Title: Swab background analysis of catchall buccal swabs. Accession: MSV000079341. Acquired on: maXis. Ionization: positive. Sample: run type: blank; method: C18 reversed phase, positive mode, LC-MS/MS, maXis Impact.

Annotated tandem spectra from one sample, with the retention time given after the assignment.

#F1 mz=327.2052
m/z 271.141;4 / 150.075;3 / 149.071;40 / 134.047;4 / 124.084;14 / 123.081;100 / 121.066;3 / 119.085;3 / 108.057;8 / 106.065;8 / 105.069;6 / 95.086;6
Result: Likely formula C20H26N2O2 ([M+H]+, ion C20H27N2O2+). Likely class: Benzene and substituted derivatives. Eluted at 5.9 min.
Fragment ions: 95.086 C7H11+ | 105.069 C8H9+ | 106.065 C7H8N+ | 123.081 C8H11O+ | 149.071 C8H9N2O+ (C12H18O lost) | 271.141 C16H19N2O2+ (C4H8 lost)

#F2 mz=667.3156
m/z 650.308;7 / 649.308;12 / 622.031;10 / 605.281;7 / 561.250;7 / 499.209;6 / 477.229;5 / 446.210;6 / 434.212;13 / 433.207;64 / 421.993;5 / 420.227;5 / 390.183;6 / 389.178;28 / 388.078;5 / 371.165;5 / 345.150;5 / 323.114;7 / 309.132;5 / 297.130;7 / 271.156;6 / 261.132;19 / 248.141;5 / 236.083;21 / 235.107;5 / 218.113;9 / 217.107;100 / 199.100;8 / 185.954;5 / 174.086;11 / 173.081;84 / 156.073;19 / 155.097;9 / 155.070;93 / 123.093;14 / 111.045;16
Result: Likely formula C30H50O16 ([M+H]+, ion C30H51O16+). Likely class: Carboxylic acids and derivatives. Eluted at 4.7 min.
Fragment ions: 111.045 C6H7O2+ | 155.070 C8H11O3+ | 173.081 C8H13O4+ | 217.107 C10H17O5+ | 261.132 C12H21O6+ | 271.156 C14H23O5+ | 297.130 C22H17O+ | 309.132 C16H21O6+ | 323.114 C16H19O7+ | 345.150 C23H21O3+ | 389.178 C18H29O9+ | 433.207 C20H33O10+ | 477.229 C22H37O11+ (C8H14O5 lost) | 561.250 C26H41O13+ (C4H10O3 lost) | 605.281 C28H45O14+ (C2H6O2 lost) | 649.308 C30H49O15+ (H2O lost)

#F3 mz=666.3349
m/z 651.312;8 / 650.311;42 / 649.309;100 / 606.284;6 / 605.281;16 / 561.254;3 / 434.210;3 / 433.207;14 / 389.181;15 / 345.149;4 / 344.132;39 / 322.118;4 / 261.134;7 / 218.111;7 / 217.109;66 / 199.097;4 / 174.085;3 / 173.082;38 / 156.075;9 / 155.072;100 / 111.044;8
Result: Likely formula C30H48O15 ([M+NH4]+, ion C30H52NO15+). Likely class: Carboxylic acids and derivatives. Eluted at 5.5 min.
Chance of each structure for C30H48O15 [M+NH4]+: O=C1CCCCC(=O)OCCOCCOC(=O)CCCCC(=O)OCCOCCOC(=O)CCCCC(=O)OCCOCCO1 (in silico): 21% | not listed: 79%
Fragment ions: 111.044 C6H7O2+ | 155.072 C8H11O3+ | 173.082 C8H13O4+ | 217.109 C10H17O5+ | 261.134 C12H21O6+ | 389.181 C18H29O9+ | 433.207 C20H33O10+ | 605.281 C28H45O14+ (C2H7NO lost) | 649.309 C30H49O15+ (NH3 lost)

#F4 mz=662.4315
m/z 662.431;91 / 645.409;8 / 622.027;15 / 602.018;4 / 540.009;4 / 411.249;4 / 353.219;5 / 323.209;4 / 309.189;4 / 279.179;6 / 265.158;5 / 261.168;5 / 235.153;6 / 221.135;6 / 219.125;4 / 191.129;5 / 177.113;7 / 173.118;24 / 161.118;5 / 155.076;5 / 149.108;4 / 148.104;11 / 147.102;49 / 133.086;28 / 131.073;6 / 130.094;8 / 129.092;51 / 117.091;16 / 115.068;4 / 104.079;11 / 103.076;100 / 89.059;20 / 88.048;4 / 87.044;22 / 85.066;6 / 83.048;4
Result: Likely formula C30H60O14 ([M+NH4]+, ion C30H64NO14+). Eluted at 4.3 min.
Chance of each structure for C30H60O14 [M+NH4]+: C=CCOCCOCCOCCOCCOCCOCCOCCOCCOCCOCCOCCOCCOCCOC: 30% | COCCOCCOCCOCCOCCOCCOCCOCCOCCOCCOCCOCCOC1CCCCO1: 11% | COCCOCCOCCOCCOCCOCCOCCOCCOCCOCCOCCOCCC(=O)OC(C)(C)C: 5% | C=COCCCOCCOCCOCCOCCOCCOCCOCCOCCOCCOCCOCCOCCOC: 4% | not listed: 50%
Fragment ions: 83.048 C5H7O+ | 85.066 C5H9O+ | 87.044 C4H7O2+ | 89.059 C4H9O2+ | 103.076 C5H11O2+ | 117.091 C6H13O2+ | 129.092 C7H13O2+ | 133.086 C6H13O3+ | 147.102 C7H15O3+ | 161.118 C8H17O3+ | 173.118 C9H17O3+ | 177.113 C8H17O4+ | 191.129 C9H19O4+ | 221.135 C17H17+ | 235.153 C11H23O5+ | 261.168 C13H25O5+ | 265.158 C19H21O+ | 279.179 C13H27O6+ | 309.189 C14H29O7+ | 323.209 C15H31O7+ | 353.219 C16H33O8+ | 645.409 C30H61O14+ (NH3 lost) | 662.431 precursor

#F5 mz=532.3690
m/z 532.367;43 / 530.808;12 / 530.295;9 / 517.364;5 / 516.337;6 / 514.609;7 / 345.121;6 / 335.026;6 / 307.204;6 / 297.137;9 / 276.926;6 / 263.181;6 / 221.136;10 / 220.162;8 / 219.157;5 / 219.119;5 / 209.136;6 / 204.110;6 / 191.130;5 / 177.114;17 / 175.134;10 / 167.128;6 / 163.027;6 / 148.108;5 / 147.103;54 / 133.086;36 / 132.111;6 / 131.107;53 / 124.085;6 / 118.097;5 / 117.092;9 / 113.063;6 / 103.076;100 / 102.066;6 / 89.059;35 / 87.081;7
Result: Likely formula C24H50O11 ([M+NH4]+, ion C24H54NO11+). Likely class: Organooxygen compounds. Eluted at 4.3 min.
Chance of each structure for C24H50O11 [M+NH4]+: CCCOCCOCCOCCOCCOCCOCCOCCOCCOCCOCCOC: 30% | COCCOCCOCCOCCOCCOCCOCCOCCOCCOCCOC(C)C: 27% | not listed: 43%
Fragment ions: 87.081 C5H11O+ | 89.059 C4H9O2+ | 103.076 C5H11O2+ | 117.092 C6H13O2+ | 131.107 C7H15O2+ | 133.086 C6H13O3+ | 147.103 C7H15O3+ | 175.134 C9H19O3+ | 177.114 C8H17O4+ | 191.130 C9H19O4+ | 219.119 C17H15+ | 219.157 C11H23O4+ | 221.136 C10H21O5+ | 263.181 C20H23+ | 516.337 C23H50NO11+ (CH4 lost) | 532.367 precursor

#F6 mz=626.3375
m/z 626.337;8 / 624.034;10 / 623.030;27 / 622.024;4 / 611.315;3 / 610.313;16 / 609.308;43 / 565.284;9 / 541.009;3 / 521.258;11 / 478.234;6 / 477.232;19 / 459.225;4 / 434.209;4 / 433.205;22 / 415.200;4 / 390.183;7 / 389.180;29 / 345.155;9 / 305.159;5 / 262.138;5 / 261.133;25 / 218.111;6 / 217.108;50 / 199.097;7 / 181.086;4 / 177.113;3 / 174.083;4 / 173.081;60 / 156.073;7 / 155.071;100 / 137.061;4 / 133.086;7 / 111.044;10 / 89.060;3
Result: Likely formula C28H48O14 ([M+NH4]+, ion C28H52NO14+). Likely class: Carboxylic acids and derivatives. Eluted at 4.9 min.
Fragment ions: 111.044 C6H7O2+ | 133.086 C6H13O3+ | 137.061 C8H9O2+ | 155.071 C8H11O3+ | 173.081 C8H13O4+ | 199.097 C10H15O4+ | 217.108 C10H17O5+ | 261.133 C12H21O6+ | 305.159 C14H25O7+ | 345.155 C16H25O8+ | 389.180 C18H29O9+ | 433.205 C20H33O10+ (C8H19NO4 lost) | 477.232 C22H37O11+ (C6H15NO3 lost) | 521.258 C24H41O12+ (C4H11NO2 lost) | 565.284 C26H45O13+ (C2H7NO lost) | 609.308 C28H49O14+ (NH3 lost) | 626.337 precursor

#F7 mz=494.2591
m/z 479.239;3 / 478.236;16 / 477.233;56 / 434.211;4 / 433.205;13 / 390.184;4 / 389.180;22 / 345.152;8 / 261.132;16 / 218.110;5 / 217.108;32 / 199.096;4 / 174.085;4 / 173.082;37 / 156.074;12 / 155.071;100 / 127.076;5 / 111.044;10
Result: Likely formula C22H36O11 ([M+NH4]+, ion C22H40NO11+). Likely class: Carboxylic acids and derivatives. Eluted at 4.7 min.
Fragment ions: 111.044 C6H7O2+ | 127.076 C7H11O2+ | 155.071 C8H11O3+ | 173.082 C8H13O4+ | 199.096 C10H15O4+ | 217.108 C10H17O5+ | 261.132 C12H21O6+ | 345.152 C16H25O8+ (C6H15NO3 lost) | 389.180 C18H29O9+ (C4H11NO2 lost) | 433.205 C20H33O10+ (C2H7NO lost) | 477.233 C22H37O11+ (NH3 lost)

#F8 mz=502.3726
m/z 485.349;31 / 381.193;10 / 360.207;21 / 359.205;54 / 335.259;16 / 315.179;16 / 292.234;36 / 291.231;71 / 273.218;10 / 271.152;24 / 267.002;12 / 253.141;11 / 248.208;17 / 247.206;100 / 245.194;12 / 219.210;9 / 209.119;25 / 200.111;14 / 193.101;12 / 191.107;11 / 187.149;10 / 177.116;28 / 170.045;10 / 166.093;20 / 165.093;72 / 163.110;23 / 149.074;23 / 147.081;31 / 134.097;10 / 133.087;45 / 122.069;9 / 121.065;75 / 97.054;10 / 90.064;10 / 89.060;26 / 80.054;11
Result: Composition C27H52NO7+; not identified further. Likely class: Benzene and substituted derivatives. Eluted at 7.2 min.
Fragment ions: 121.065 C8H9O+ | 147.081 C10H11O+ | 163.110 C11H15O+ | 165.093 C10H13O2+ | 170.045 C7H8NO4+ | 187.149 C14H19+ | 191.107 C12H15O2+ | 193.101 C15H13+ | 209.119 C12H17O3+ | 219.210 C16H27+ | 247.206 C17H27O+ | 253.141 C14H21O4+ | 271.152 C14H23O5+ | 315.179 C16H27O6+ (C11H25NO lost) | 359.205 C18H31O7+ (C9H21N lost) | 485.349 C27H49O7+ (NH3 lost)

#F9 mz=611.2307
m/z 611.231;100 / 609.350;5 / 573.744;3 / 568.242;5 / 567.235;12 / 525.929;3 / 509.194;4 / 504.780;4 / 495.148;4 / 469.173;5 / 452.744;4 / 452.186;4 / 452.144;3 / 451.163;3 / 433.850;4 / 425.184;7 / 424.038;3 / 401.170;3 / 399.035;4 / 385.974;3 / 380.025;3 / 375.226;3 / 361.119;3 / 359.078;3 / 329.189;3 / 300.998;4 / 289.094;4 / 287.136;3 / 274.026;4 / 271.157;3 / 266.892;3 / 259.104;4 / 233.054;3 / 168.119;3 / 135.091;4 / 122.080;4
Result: C33H34F3N2O6+ fits the precursor and fragments; [M+H]+ of C33H33F3N2O6. Structure not assigned. Eluted at 5.1 min.
Fragment ions: 122.080 C4H12NO3+ | 289.094 C16H12F3N2+ | 611.231 precursor

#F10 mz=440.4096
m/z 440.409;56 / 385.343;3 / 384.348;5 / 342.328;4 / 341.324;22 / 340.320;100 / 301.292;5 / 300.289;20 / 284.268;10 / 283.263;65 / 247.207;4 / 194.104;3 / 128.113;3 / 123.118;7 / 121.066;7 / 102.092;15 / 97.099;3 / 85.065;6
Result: Likely formula C27H53NO3 ([M+H]+, ion C27H54NO3+). Eluted at 7.2 min.
Chance of each structure for C27H53NO3 [M+H]+: CCCCCCCCCCCCCCCC(=O)OCCN1C(C)(C)CC(O)CC1(C)C (in silico): 20% | not listed: 80%
Fragment ions: 85.065 C5H9O+ | 102.092 C5H12NO+ | 121.066 C8H9O+ | 123.118 C9H15+ | 283.263 C18H35O2+ (C9H19NO lost) | 300.289 C18H38NO2+ (C9H16O lost) | 340.320 C21H42NO2+ (C6H12O lost) | 384.348 C23H46NO3+ (C4H8 lost) | 440.409 precursor

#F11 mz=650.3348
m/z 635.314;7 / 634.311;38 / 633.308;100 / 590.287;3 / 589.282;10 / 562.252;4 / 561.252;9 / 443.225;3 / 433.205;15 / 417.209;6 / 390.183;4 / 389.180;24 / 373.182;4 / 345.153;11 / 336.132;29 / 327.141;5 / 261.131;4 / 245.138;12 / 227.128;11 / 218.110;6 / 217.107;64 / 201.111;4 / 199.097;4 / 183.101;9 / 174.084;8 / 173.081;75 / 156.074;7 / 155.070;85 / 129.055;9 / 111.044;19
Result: Composition C30H52NO14+; not identified further. Likely class: Carboxylic acids and derivatives. Eluted at 5.9 min.
Fragment ions: 111.044 C6H7O2+ | 129.055 C6H9O3+ | 155.070 C8H11O3+ | 173.081 C8H13O4+ | 183.101 C10H15O3+ | 199.097 C10H15O4+ | 217.107 C10H17O5+ | 227.128 C12H19O4+ | 245.138 C12H21O5+ | 336.132 C13H22NO9+ | 373.182 C18H29O8+ | 389.180 C18H29O9+ | 417.209 C20H33O9+ | 433.205 C20H33O10+ | 561.252 C26H41O13+ (C4H11NO lost) | 589.282 C28H45O13+ (C2H7NO lost) | 633.308 C30H49O14+ (NH3 lost)

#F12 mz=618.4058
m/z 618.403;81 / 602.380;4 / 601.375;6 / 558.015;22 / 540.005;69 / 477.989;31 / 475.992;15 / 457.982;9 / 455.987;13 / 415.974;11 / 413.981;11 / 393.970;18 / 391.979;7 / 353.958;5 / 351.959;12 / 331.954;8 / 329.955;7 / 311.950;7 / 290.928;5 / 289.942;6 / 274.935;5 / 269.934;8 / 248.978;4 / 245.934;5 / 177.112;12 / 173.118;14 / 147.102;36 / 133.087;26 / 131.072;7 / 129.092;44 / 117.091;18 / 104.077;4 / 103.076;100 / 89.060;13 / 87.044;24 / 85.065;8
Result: Likely formula C28H56O13 ([M+NH4]+, ion C28H60NO13+). Eluted at 4.3 min.
Chance of each structure for C28H56O13 [M+NH4]+: C=CCOCCOCCOCCOCCOCCOCCOCCOCCOCCOCCOCCOCCOC: 25% | not listed: 75%
Fragment ions: 85.065 C5H9O+ | 87.044 C4H7O2+ | 89.060 C4H9O2+ | 103.076 C5H11O2+ | 117.091 C6H13O2+ | 129.092 C7H13O2+ | 131.072 C6H11O3+ | 133.087 C6H13O3+ | 147.102 C7H15O3+ | 173.118 C9H17O3+ | 177.112 C8H17O4+ | 601.375 C28H57O13+ (NH3 lost) | 602.380 C27H56NO13+ (CH4 lost) | 618.403 precursor

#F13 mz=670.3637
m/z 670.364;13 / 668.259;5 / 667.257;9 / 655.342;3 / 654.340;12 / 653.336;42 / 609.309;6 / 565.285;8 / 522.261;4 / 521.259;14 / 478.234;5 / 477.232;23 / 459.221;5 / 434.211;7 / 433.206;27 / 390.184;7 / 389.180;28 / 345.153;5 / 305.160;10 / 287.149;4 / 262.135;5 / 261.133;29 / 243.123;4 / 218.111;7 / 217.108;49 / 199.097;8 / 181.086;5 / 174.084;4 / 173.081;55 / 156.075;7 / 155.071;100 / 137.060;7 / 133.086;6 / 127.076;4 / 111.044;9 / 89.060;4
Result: Likely formula C30H52O15 ([M+NH4]+, ion C30H56NO15+). Eluted at 4.9 min.
Fragment ions: 89.060 C4H9O2+ | 111.044 C6H7O2+ | 133.086 C6H13O3+ | 137.060 C8H9O2+ | 155.071 C8H11O3+ | 173.081 C8H13O4+ | 181.086 C10H13O3+ | 199.097 C10H15O4+ | 217.108 C10H17O5+ | 261.133 C12H21O6+ | 305.160 C14H25O7+ | 345.153 C16H25O8+ | 389.180 C18H29O9+ | 433.206 C20H33O10+ | 477.232 C22H37O11+ (C8H19NO4 lost) | 521.259 C24H41O12+ (C6H15NO3 lost) | 565.285 C26H45O13+ (C4H11NO2 lost) | 609.309 C28H49O14+ (C2H7NO lost) | 653.336 C30H53O15+ (NH3 lost) | 670.364 precursor

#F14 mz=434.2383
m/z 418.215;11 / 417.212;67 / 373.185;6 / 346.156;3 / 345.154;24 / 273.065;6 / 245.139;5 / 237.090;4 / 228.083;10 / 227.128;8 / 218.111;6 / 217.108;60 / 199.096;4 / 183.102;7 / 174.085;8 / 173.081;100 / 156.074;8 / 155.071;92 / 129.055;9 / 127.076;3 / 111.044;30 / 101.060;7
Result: Likely formula C20H32O9 ([M+NH4]+, ion C20H36NO9+). Eluted at 5.2 min.
Chance of each structure for C20H32O9 [M+NH4]+: O=C1CCCCC(=O)OCCOCCOC(=O)CCCCC(=O)OCCCCO1 (in silico): 15% | not listed: 85%
Fragment ions: 101.060 C5H9O2+ | 111.044 C6H7O2+ | 129.055 C6H9O3+ | 155.071 C8H11O3+ | 173.081 C8H13O4+ | 183.102 C10H15O3+ | 217.108 C10H17O5+ | 227.128 C12H19O4+ | 228.083 C17H10N+ | 237.090 C16H13O2+ (C4H23NO7 lost) | 245.139 C12H21O5+ (C8H15NO4 lost) | 345.154 C16H25O8+ (C4H11NO lost) | 373.185 C18H29O8+ (C2H7NO lost) | 417.212 C20H33O9+ (NH3 lost)

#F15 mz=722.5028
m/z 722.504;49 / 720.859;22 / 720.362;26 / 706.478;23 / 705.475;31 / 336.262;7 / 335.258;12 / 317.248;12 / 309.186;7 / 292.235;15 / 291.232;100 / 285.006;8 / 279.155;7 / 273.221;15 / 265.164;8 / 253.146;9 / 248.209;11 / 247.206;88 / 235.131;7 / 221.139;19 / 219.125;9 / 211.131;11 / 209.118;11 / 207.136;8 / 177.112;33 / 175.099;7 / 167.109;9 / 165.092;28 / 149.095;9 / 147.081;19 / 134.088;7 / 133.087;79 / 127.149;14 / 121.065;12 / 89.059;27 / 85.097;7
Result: Composition C37H72NO12+; not identified further. Eluted at 7.1 min.
Fragment ions: 89.059 C4H9O2+ | 121.065 C8H9O+ | 127.149 C9H19+ | 133.087 C6H13O3+ | 147.081 C10H11O+ | 149.095 C10H13O+ | 165.092 C10H13O2+ | 167.109 C10H15O2+ | 177.112 C8H17O4+ | 207.136 C13H19O2+ | 209.118 C12H17O3+ | 211.131 C12H19O3+ | 219.125 C10H19O5+ | 221.139 C10H21O5+ | 235.131 C14H19O3+ | 247.206 C17H27O+ | 265.164 C12H25O6+ | 273.221 C19H29O+ | 291.232 C19H31O2+ | 309.186 C21H25O2+ | 317.248 C21H33O2+ | 335.258 C21H35O3+ | 705.475 C37H69O12+ (NH3 lost) | 706.478 C36H68NO12+ (CH4 lost) | 722.504 precursor

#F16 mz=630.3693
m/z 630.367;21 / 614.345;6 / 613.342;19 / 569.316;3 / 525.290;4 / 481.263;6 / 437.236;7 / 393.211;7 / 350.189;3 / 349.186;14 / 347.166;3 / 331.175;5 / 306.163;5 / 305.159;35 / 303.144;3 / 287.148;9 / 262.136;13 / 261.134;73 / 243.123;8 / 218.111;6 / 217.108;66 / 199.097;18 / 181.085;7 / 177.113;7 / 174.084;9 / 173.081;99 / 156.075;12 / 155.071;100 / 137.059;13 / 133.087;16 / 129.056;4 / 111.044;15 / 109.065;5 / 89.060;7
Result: Likely formula C28H52O14 ([M+NH4]+, ion C28H56NO14+). Eluted at 4.3 min.
Fragment ions: 89.060 C4H9O2+ | 109.065 C7H9O+ | 111.044 C6H7O2+ | 133.087 C6H13O3+ | 137.059 C8H9O2+ | 155.071 C8H11O3+ | 173.081 C8H13O4+ | 177.113 C8H17O4+ | 181.085 C10H13O3+ | 199.097 C10H15O4+ | 217.108 C10H17O5+ | 243.123 C12H19O5+ | 261.134 C12H21O6+ | 287.148 C14H23O6+ | 305.159 C14H25O7+ | 331.175 C16H27O7+ | 349.186 C16H29O8+ | 393.211 C18H33O9+ | 437.236 C20H37O10+ (C8H19NO4 lost) | 481.263 C22H41O11+ (C6H15NO3 lost) | 613.342 C28H53O14+ (NH3 lost) | 630.367 precursor

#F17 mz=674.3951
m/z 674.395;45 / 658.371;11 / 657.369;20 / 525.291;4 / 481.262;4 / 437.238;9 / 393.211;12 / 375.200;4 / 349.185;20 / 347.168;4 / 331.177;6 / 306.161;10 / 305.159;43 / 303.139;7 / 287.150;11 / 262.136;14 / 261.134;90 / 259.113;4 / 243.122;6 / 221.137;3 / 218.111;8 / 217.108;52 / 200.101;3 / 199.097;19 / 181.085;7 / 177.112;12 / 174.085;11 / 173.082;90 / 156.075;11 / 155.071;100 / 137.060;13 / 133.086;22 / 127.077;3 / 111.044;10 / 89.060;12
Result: Likely formula C30H56O15 ([M+NH4]+, ion C30H60NO15+). Eluted at 4.3 min.
Fragment ions: 89.060 C4H9O2+ | 111.044 C6H7O2+ | 133.086 C6H13O3+ | 137.060 C8H9O2+ | 155.071 C8H11O3+ | 173.082 C8H13O4+ | 177.112 C8H17O4+ | 181.085 C10H13O3+ | 199.097 C10H15O4+ | 217.108 C10H17O5+ | 243.122 C12H19O5+ | 261.134 C12H21O6+ | 287.150 C14H23O6+ | 303.139 C21H19O2+ | 305.159 C14H25O7+ | 331.177 C16H27O7+ | 349.185 C16H29O8+ | 393.211 C18H33O9+ | 437.238 C20H37O10+ | 481.262 C22H41O11+ (C8H19NO4 lost) | 657.369 C30H57O15+ (NH3 lost) | 658.371 C29H56NO15+ (CH4 lost) | 674.395 precursor
